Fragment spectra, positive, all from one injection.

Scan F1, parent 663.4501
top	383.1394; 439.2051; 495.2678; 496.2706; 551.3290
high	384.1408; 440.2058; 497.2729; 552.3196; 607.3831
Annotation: The ion is C42H64O4P+. Likely class: Organic phosphoric acids and derivatives. Confidence 0.96. Observed at 8.7 min.
Possible structures for C42H63O4P [M+H]+ (probability): Tris(2,4-di-tert-butylphenyl)phosphate, CC(C)(C)c1ccc(OP(=O)(Oc2ccc(C(C)(C)C)cc2C(C)(C)C)Oc2ccc(C(C)(C)C)cc2C(C)(C)C)c(C(C)(C)C)c1 20%; none of these 80%
Assigned peaks: 551.3290: C34H48O4P+; 495.2678: C30H40O4P+; 439.2051: C26H32O4P+; 383.1394: C22H24O4P+

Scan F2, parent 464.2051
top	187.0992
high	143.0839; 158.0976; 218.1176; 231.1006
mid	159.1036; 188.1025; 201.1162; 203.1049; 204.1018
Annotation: [M+H]+ of C27H29NO6; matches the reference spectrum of CCCc1cc(=O)oc2c(C)c(OCC(=O)N3CCC(C(=O)O)(c4ccccc4)CC3)ccc12. Could also be CCCCc1cc(=O)oc2cc(OCC(=O)N3CCC(C(=O)O)(c4ccccc4)CC3)ccc12. Observed at 5.3 min.
Assigned peaks: 231.1006: C14H15O3+; 218.1176: C13H16NO2+; 204.1018: C12H14NO2+; 203.1049: C13H15O2+; 159.1036: C8H15O3+; 158.0976: C11H12N+

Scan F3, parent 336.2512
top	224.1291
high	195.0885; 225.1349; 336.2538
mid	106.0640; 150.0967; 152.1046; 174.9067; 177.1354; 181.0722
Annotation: Tentative composition C20H34NO3+. Confidence 0.90. Observed at 7.1 min.
Assigned peaks: 336.2538: C20H34NO3+ (precursor); 224.1291: C12H18NO3+; 106.0640: C7H8N+

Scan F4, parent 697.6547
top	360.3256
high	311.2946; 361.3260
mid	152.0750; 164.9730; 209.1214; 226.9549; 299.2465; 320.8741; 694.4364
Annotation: The ion is C44H86N2NaO2+. This ion alone may not settle the call. Confidence 0.93. Observed at 8.3 min.
Assigned peaks: 311.2946: C20H39O2+

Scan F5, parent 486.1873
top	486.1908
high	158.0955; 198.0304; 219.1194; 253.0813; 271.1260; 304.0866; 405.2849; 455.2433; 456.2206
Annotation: C27H29NNaO6+; most likely C27H29NO6 as [M+Na]+. No structure assigned. Likely class: Piperidines. This ion alone may not settle the call. Confidence 0.93. Observed at 5.3 min.
Assigned peaks: 486.1908: C27H29NNaO6+ (precursor); 253.0813: C14H14NaO3+; 219.1194: C17H15+

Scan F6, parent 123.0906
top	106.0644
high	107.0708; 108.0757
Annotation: C7H11N2+; most likely C7H10N2 as [M+H]+. No structure assigned. Confidence 0.93. Observed at 6.8 min.
Possible structures for C7H10N2 [M+H]+ (probability): 2-(2-Aminoethyl)pyridine, NCCc1ccccn1 43%; (4-methylphenyl)hydrazine, Cc1ccc(NN)cc1 8%; cyclohepta-2,4,6-trien-1-ylhydrazine, NNC1C=CC=CC=C1 4%; none of these 45%
Assigned peaks: 106.0644: C7H8N+

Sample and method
Instrument: maXis
Study design: Spectral library of NIH Natural Product Library compounds, each acquired as a single pure compound at 10 µM in methanol by LC-MS/MS. There is no biological comparison; the runs serve as reference spectra.
Material: natural product library compound MLS001142920
Method: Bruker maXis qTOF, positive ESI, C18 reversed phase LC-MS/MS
Run type: standard
Study: NIH Natural Products Library
Repository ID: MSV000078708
